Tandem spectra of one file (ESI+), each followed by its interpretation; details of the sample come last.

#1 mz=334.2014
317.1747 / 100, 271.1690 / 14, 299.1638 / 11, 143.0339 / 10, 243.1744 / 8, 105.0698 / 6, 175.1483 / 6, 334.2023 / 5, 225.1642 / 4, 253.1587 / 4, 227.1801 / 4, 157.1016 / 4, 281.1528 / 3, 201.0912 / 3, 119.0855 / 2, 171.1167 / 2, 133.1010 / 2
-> Likely formula C19H24O4 ([M+NH4]+, ion C19H28NO4+). RT = 570 s.
Fragment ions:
m/z 105.0698 C8H9+
m/z 143.0339 C6H7O4+
m/z 175.1483 C13H19+
m/z 225.1642 C17H21+
m/z 243.1744 C17H23O+ loss of C2H5NO3
m/z 271.1690 C18H23O2+ loss of CH5NO2
m/z 299.1638 C19H23O3+ loss of H2O + NH3
m/z 317.1747 C19H25O4+ loss of NH3
m/z 334.2023 C19H28NO4+ (precursor)

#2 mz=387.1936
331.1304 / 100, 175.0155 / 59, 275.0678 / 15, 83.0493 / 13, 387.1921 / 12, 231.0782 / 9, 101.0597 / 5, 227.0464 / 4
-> No annotation. RT = 574 s

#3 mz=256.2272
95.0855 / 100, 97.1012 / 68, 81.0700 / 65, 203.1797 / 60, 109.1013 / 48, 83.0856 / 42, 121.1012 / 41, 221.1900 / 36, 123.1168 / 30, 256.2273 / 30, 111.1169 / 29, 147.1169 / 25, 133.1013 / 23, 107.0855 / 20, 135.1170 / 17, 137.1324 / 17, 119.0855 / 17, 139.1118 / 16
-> Ion formula C15H30NO2+; adduct and structure open. RT = 574 s.
Fragment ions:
m/z 81.0700 C6H9+
m/z 83.0856 C6H11+
m/z 95.0855 C7H11+
m/z 97.1012 C7H13+
m/z 107.0855 C8H11+
m/z 109.1013 C8H13+
m/z 111.1169 C8H15+
m/z 119.0855 C9H11+
m/z 121.1012 C9H13+
m/z 123.1168 C9H15+
m/z 133.1013 C10H13+
m/z 135.1170 C10H15+
m/z 137.1324 C10H17+
m/z 139.1118 C9H15O+
m/z 203.1797 C15H23+ loss of 2 H2O + NH3
m/z 221.1900 C15H25O+ loss of H2O + NH3
m/z 256.2273 C15H30NO2+ (precursor)

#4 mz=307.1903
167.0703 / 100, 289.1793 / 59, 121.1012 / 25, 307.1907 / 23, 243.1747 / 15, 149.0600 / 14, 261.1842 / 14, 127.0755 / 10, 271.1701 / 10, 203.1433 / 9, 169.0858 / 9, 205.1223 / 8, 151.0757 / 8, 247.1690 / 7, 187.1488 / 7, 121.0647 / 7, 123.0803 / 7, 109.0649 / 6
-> Ion formula C18H27O4+; adduct and structure open. RT = 578 s.
Fragment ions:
m/z 109.0649 C7H9O+
m/z 121.0647 C8H9O+
m/z 121.1012 C9H13+
m/z 123.0803 C8H11O+
m/z 127.0755 C7H11O2+
m/z 149.0600 C9H9O2+
m/z 151.0757 C9H11O2+
m/z 167.0703 C9H11O3+
m/z 169.0858 C9H13O3+
m/z 187.1488 C14H19+
m/z 203.1433 C14H19O+
m/z 205.1223 C13H17O2+
m/z 243.1747 C17H23O+ loss of CH2O2 + H2O
m/z 247.1690 C16H23O2+ loss of C2H4O2
m/z 261.1842 C17H25O2+ loss of CH2O2
m/z 271.1701 C18H23O2+ loss of 2 H2O
m/z 289.1793 C18H25O3+ loss of H2O
m/z 307.1907 C18H27O4+ (precursor)

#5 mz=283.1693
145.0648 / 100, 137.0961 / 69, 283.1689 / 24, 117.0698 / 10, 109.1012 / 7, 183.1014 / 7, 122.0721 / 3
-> Likely formula C19H22O2 ([M+H]+, ion C19H23O2+). RT = 580 s.
Fragment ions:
m/z 109.1012 C8H13+
m/z 117.0698 C9H9+
m/z 137.0961 C9H13O+
m/z 145.0648 C10H9O+
m/z 283.1689 C19H23O2+ (precursor)

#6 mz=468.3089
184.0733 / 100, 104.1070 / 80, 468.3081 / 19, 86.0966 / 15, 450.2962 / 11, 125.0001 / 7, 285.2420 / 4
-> LPC 14:0, C22H46NO7P, [M+H]+; lysophosphatidylcholine by its class-specific fragments. Branching and the place of the chain on the backbone are not determined. RT = 581 s.
Fragment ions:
m/z 86.0966 C5H12N+
m/z 104.1070 C5H14NO+
m/z 125.0001 C2H6O4P+
m/z 184.0733 C5H15NO4P+
m/z 450.2962 C22H45NO6P+ loss of H2O
m/z 468.3081 C22H47NO7P+ (precursor)

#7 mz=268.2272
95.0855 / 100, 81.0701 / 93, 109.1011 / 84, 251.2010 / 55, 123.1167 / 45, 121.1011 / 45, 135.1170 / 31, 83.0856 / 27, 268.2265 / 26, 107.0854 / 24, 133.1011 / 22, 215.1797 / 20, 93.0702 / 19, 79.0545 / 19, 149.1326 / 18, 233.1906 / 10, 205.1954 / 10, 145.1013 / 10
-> Ion formula C16H30NO2+; adduct and structure open. RT = 584 s.
Fragment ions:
m/z 79.0545 C6H7+
m/z 81.0701 C6H9+
m/z 83.0856 C6H11+
m/z 93.0702 C7H9+
m/z 95.0855 C7H11+
m/z 107.0854 C8H11+
m/z 109.1011 C8H13+
m/z 121.1011 C9H13+
m/z 123.1167 C9H15+
m/z 133.1011 C10H13+
m/z 135.1170 C10H15+
m/z 145.1013 C11H13+
m/z 149.1326 C11H17+
m/z 205.1954 C15H25+ loss of CH5NO2
m/z 215.1797 C16H23+ loss of 2 H2O + NH3
m/z 233.1906 C16H25O+ loss of H2O + NH3
m/z 251.2010 C16H27O2+ loss of NH3
m/z 268.2265 C16H30NO2+ (precursor)

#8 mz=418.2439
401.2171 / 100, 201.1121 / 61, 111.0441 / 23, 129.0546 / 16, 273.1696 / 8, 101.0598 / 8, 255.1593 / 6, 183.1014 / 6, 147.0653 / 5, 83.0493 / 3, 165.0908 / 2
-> Ion formula C20H36NO8+; adduct and structure open. Class: Carboxylic acids and derivatives. RT = 585 s.
Fragment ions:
m/z 101.0598 C5H9O2+
m/z 111.0441 C6H7O2+
m/z 129.0546 C6H9O3+
m/z 147.0653 C6H11O4+
m/z 183.1014 C10H15O3+
m/z 201.1121 C10H17O4+
m/z 255.1593 C14H23O4+
m/z 273.1696 C14H25O5+
m/z 401.2171 C20H33O8+ loss of NH3

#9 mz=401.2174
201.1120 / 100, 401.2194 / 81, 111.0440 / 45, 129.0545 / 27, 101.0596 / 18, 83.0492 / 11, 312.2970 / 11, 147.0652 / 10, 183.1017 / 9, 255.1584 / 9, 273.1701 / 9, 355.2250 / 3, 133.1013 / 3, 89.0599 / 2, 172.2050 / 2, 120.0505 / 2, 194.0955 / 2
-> Ion formula C20H33O8+; adduct and structure open. Class: Carboxylic acids and derivatives. RT = 586 s.
Fragment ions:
m/z 83.0492 C5H7O+
m/z 101.0596 C5H9O2+
m/z 111.0440 C6H7O2+
m/z 129.0545 C6H9O3+
m/z 147.0652 C6H11O4+
m/z 183.1017 C10H15O3+
m/z 201.1120 C10H17O4+
m/z 255.1584 C14H23O4+
m/z 273.1701 C14H25O5+
m/z 401.2194 C20H33O8+ (precursor)

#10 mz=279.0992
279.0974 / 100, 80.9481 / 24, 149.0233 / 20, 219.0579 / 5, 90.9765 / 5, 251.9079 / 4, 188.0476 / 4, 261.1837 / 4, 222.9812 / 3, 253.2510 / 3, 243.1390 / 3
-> Unassigned. RT = 587 s

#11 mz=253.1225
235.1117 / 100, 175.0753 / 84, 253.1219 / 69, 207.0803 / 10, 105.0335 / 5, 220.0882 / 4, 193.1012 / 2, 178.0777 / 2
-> Likely formula C17H16O2 ([M+H]+, ion C17H17O2+). RT = 588 s.
Fragment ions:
m/z 105.0335 C7H5O+
m/z 175.0753 C11H11O2+ loss of C6H6
m/z 207.0803 C15H11O+ loss of C2H6O
m/z 235.1117 C17H15O+ loss of H2O
m/z 253.1219 C17H17O2+ (precursor)

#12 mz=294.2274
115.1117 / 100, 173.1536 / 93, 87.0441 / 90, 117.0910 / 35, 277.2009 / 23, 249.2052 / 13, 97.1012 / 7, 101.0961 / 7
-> Likely formula C14H28O5 ([M+NH4]+, ion C14H32NO5+). RT = 589 s.
Chance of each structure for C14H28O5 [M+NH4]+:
2-[2-(2-butoxypropoxy)propoxy]propyl formate, CCCCOC(C)COC(C)COC(C)COC=O 0.09
CCCCOCC(C)OCC(C)OCC(C)OC=O (in silico) 0.07
CCCCOCCCOCCCOCCCOC=O (in silico) 0.03
2-[2-(2-butan-2-yloxypropoxy)propoxy]propyl formate, CCC(C)OC(C)COC(C)COC(C)COC=O 0.03
something else 0.78
Fragment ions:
m/z 87.0441 C4H7O2+
m/z 97.1012 C7H13+
m/z 101.0961 C6H13O+
m/z 115.1117 C7H15O+
m/z 117.0910 C6H13O2+
m/z 173.1536 C10H21O2+
m/z 249.2052 C13H29O4+ loss of CH3NO
m/z 277.2009 C14H29O5+ loss of NH3

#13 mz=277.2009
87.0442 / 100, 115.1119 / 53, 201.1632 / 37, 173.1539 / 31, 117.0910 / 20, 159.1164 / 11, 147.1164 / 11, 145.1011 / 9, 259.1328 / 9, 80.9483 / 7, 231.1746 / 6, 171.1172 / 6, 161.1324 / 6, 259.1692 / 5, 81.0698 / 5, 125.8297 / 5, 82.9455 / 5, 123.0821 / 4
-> Likely formula C14H28O5 ([M+H]+, ion C14H29O5+). RT = 589 s.
Fragment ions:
m/z 81.0698 C6H9+
m/z 87.0442 C4H7O2+
m/z 115.1119 C7H15O+
m/z 117.0910 C6H13O2+
m/z 145.1011 C11H13+
m/z 147.1164 C11H15+
m/z 159.1164 C12H15+
m/z 161.1324 C12H17+
m/z 173.1539 C10H21O2+

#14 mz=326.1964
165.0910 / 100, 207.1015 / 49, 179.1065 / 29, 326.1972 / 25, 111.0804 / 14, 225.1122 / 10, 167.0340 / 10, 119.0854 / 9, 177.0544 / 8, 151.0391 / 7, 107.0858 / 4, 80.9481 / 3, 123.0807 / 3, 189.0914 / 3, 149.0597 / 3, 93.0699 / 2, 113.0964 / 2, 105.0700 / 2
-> Ion formula C17H28NO5+; adduct and structure open. RT = 590 s.
Fragment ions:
m/z 111.0804 C7H11O+
m/z 119.0854 C9H11+
m/z 151.0391 C8H7O3+
m/z 165.0910 C10H13O2+
m/z 167.0340 C8H7O4+
m/z 177.0544 C10H9O3+
m/z 179.1065 C11H15O2+
m/z 207.1015 C12H15O3+
m/z 225.1122 C12H17O4+
m/z 326.1972 C17H28NO5+ (precursor)

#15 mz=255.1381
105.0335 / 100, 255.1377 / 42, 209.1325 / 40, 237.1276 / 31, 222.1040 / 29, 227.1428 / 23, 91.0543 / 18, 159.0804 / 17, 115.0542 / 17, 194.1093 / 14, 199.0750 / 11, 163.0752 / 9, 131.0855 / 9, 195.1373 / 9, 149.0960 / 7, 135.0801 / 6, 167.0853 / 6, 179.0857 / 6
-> Ion formula C17H19O2+; adduct and structure open. RT = 595 s.
Fragment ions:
m/z 91.0543 C7H7+
m/z 105.0335 C7H5O+
m/z 115.0542 C9H7+
m/z 131.0855 C10H11+
m/z 135.0801 C9H11O+
m/z 149.0960 C10H13O+
m/z 159.0804 C11H11O+ loss of C6H8O
m/z 163.0752 C10H11O2+ loss of C7H8
m/z 167.0853 C13H11+ loss of C4H8O2
m/z 179.0857 C14H11+ loss of C3H8O2
m/z 194.1093 C15H14+•
m/z 199.0750 C13H11O2+ loss of C4H8
m/z 209.1325 C16H17+ loss of CH2O2
m/z 222.1040 C16H14O+•
m/z 227.1428 C16H19O+ loss of CO
m/z 237.1276 C17H17O+ loss of H2O
m/z 255.1377 C17H19O2+ (precursor)

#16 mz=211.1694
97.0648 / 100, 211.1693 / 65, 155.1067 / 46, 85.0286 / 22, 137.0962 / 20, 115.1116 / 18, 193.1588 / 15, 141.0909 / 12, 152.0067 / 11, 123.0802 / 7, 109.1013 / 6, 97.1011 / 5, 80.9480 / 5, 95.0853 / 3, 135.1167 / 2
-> Ion formula C13H23O2+; adduct and structure open. RT = 595 s.
Fragment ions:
m/z 85.0286 C4H5O2+
m/z 97.0648 C6H9O+
m/z 97.1011 C7H13+
m/z 109.1013 C8H13+
m/z 115.1116 C7H15O+ loss of C6H8O
m/z 123.0802 C8H11O+ loss of C5H12O
m/z 137.0962 C9H13O+ loss of C4H10O
m/z 141.0909 C8H13O2+ loss of C5H10
m/z 155.1067 C9H15O2+ loss of C4H8
m/z 193.1588 C13H21O+ loss of H2O
m/z 211.1693 C13H23O2+ (precursor)

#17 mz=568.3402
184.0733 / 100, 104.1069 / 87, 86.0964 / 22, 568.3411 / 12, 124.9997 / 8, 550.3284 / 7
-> lysophosphatidylcholine; LPC 22:6; C30H50NO7P; [M+H]+. Double-bond position and branching are not determined. RT = 600 s.
Fragment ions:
m/z 86.0964 C5H12N+
m/z 104.1069 C5H14NO+
m/z 124.9997 C2H6O4P+
m/z 184.0733 C5H15NO4P+
m/z 550.3284 C30H49NO6P+ loss of H2O
m/z 568.3411 C30H51NO7P+ (precursor)

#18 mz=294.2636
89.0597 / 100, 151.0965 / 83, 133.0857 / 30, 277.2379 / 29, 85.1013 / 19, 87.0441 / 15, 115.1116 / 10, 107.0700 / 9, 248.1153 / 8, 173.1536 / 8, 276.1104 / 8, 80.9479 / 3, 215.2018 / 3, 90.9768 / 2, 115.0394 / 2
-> Likely formula C15H32O4 ([M+NH4]+, ion C15H36NO4+). Class: Organooxygen compounds. RT = 601 s.
Chance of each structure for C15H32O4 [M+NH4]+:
2-[2-(2-nonoxyethoxy)ethoxy]ethanol, CCCCCCCCCOCCOCCOCCO 0.45
2-[2-[2-(7-methyloctoxy)ethoxy]ethoxy]ethanol, CC(C)CCCCCCOCCOCCOCCO 0.04
something else 0.51
Fragment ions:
m/z 85.1013 C6H13+
m/z 87.0441 C4H7O2+
m/z 107.0700 C4H11O3+
m/z 115.1116 C7H15O+
m/z 151.0965 C6H15O4+
m/z 277.2379 C15H33O4+ loss of NH3

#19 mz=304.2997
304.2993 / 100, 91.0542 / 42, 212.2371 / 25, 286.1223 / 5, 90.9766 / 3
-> [M]+ of C21H38N: Benzododecinium, CCCCCCCCCCCC[N+](C)(C)Cc1ccccc1, or an isomer much like it. Class: Benzene and substituted derivatives. RT = 608 s.
Chance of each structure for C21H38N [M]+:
Benzododecinium, CCCCCCCCCCCC[N+](C)(C)Cc1ccccc1 0.97
something else 0.03
Fragment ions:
m/z 91.0542 C7H7+
m/z 212.2371 C14H30N+ loss of C7H8
m/z 304.2993 C21H38N+ (precursor)

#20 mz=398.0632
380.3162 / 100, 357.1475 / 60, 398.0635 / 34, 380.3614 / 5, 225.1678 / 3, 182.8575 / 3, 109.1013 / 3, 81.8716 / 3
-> Unassigned. RT = 609 s

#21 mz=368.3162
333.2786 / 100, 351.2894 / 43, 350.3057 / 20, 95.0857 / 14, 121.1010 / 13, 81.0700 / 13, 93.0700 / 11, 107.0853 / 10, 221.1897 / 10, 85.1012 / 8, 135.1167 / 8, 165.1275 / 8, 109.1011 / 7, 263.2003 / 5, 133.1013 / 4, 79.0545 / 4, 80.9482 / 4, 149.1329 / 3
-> Ion formula C22H42NO3+; adduct and structure open. RT = 611 s.
Fragment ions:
m/z 81.0700 C6H9+
m/z 85.1012 C6H13+
m/z 93.0700 C7H9+
m/z 95.0857 C7H11+
m/z 107.0853 C8H11+
m/z 109.1011 C8H13+
m/z 121.1010 C9H13+
m/z 135.1167 C10H15+
m/z 165.1275 C11H17O+
m/z 221.1897 C15H25O+
m/z 333.2786 C22H37O2+ loss of H2O + NH3
m/z 350.3057 C22H40NO2+ loss of H2O
m/z 351.2894 C22H39O3+ loss of NH3

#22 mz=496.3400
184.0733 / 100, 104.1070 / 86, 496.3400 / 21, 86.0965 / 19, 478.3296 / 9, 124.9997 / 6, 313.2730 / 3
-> [M+H]+ of LPC 16:0, C24H50NO7P (rule-based lipid annotation). RT = 613 s.
Fragment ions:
m/z 86.0965 C5H12N+
m/z 104.1070 C5H14NO+
m/z 124.9997 C2H6O4P+
m/z 184.0733 C5H15NO4P+
m/z 478.3296 C24H49NO6P+ loss of H2O
m/z 496.3400 C24H51NO7P+ (precursor)

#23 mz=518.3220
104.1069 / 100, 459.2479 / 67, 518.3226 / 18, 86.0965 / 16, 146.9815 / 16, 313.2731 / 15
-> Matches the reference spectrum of LPC 16:0: C24H50NO7P, ion [M+Na]+. Branching and the place of the chain on the backbone are not determined. (lysophosphatidylcholine). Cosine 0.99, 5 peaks. RT = 614 s.
Fragment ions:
m/z 86.0965 C5H12N+
m/z 104.1069 C5H14NO+
m/z 146.9815 C2H5NaO4P+
m/z 313.2731 C19H37O3+
m/z 459.2479 C21H41NaO7P+ loss of C3H9N
m/z 518.3226 C24H50NNaO7P+ (precursor)

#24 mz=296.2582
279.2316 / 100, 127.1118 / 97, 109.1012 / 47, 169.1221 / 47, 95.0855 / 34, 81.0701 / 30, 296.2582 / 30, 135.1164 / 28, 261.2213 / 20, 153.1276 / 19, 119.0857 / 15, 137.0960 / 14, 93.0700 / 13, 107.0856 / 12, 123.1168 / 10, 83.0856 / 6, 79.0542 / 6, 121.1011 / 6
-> Ion formula C18H34NO2+; adduct and structure open. RT = 614 s.
Fragment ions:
m/z 79.0542 C6H7+
m/z 81.0701 C6H9+
m/z 83.0856 C6H11+
m/z 93.0700 C7H9+
m/z 95.0855 C7H11+
m/z 107.0856 C8H11+
m/z 109.1012 C8H13+
m/z 119.0857 C9H11+
m/z 121.1011 C9H13+
m/z 123.1168 C9H15+
m/z 127.1118 C8H15O+
m/z 135.1164 C10H15+
m/z 137.0960 C9H13O+
m/z 153.1276 C10H17O+
m/z 169.1221 C10H17O2+
m/z 261.2213 C18H29O+ loss of H2O + NH3
m/z 279.2316 C18H31O2+ loss of NH3
m/z 296.2582 C18H34NO2+ (precursor)

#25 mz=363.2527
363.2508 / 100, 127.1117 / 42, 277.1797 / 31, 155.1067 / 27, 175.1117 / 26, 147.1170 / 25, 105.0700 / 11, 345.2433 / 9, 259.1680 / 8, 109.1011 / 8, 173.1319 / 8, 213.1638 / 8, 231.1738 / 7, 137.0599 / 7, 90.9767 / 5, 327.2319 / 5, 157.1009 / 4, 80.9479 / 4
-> Unassigned. RT = 615 s

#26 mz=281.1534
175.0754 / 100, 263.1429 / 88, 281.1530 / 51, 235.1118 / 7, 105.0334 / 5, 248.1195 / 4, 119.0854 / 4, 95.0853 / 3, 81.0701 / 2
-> Likely formula C19H20O2 ([M+H]+, ion C19H21O2+). RT = 619 s.
Fragment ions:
m/z 105.0334 C7H5O+
m/z 175.0754 C11H11O2+
m/z 235.1118 C17H15O+ loss of C2H6O
m/z 263.1429 C19H19O+ loss of H2O
m/z 281.1530 C19H21O2+ (precursor)

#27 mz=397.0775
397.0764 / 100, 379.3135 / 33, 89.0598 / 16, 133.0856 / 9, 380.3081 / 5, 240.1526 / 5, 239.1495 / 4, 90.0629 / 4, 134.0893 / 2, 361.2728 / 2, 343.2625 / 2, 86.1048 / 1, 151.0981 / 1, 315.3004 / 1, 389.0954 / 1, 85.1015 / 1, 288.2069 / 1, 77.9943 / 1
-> No annotation. RT = 620 s

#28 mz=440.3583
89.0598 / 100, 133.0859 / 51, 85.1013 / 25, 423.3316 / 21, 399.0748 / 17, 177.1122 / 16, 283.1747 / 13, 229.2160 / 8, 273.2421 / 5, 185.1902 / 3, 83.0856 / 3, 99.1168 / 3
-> Likely formula C22H46O7 ([M+NH4]+, ion C22H50NO7+). Class: Organooxygen compounds. RT = 621 s.
Chance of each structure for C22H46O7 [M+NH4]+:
CCCCCCCCCCOCCOCCOCCOCCOCCOCCO 0.45
CC(C)CCCCCCCOCCOCCOCCOCCOCCOCCO 0.06
something else 0.49
Fragment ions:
m/z 85.1013 C6H13+
m/z 89.0598 C4H9O2+
m/z 133.0859 C6H13O3+
m/z 177.1122 C8H17O4+
m/z 229.2160 C14H29O2+
m/z 283.1747 C12H27O7+
m/z 423.3316 C22H47O7+ loss of NH3

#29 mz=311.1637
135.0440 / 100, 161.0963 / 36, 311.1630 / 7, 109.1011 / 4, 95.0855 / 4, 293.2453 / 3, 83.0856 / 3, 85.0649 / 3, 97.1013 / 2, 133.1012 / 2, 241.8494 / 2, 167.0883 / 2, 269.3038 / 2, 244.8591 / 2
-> Best structure, with high confidence: Avobenzone, COc1ccc(C(=O)CC(=O)c2ccc(C(C)(C)C)cc2)cc1 (C20H22O3, [M+H]+). Class: Linear 1,3-diarylpropanoids. RT = 622 s.
Chance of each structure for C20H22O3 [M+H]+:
Avobenzone, COc1ccc(C(=O)CC(=O)c2ccc(C(C)(C)C)cc2)cc1 0.94
something else 0.06
Fragment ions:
m/z 95.0855 C7H11+
m/z 109.1011 C8H13+
m/z 135.0440 C8H7O2+ methylenedioxybenzyl or methoxybenzoyl
m/z 161.0963 C11H13O+
m/z 311.1630 C20H23O3+ (precursor)

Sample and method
Source given for the study: environmental samples
Mass spectrometer: Q Exactive
Sample: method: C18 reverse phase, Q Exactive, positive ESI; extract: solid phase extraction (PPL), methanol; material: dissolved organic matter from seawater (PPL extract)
Project: Lab ETNP 2017 and 2018
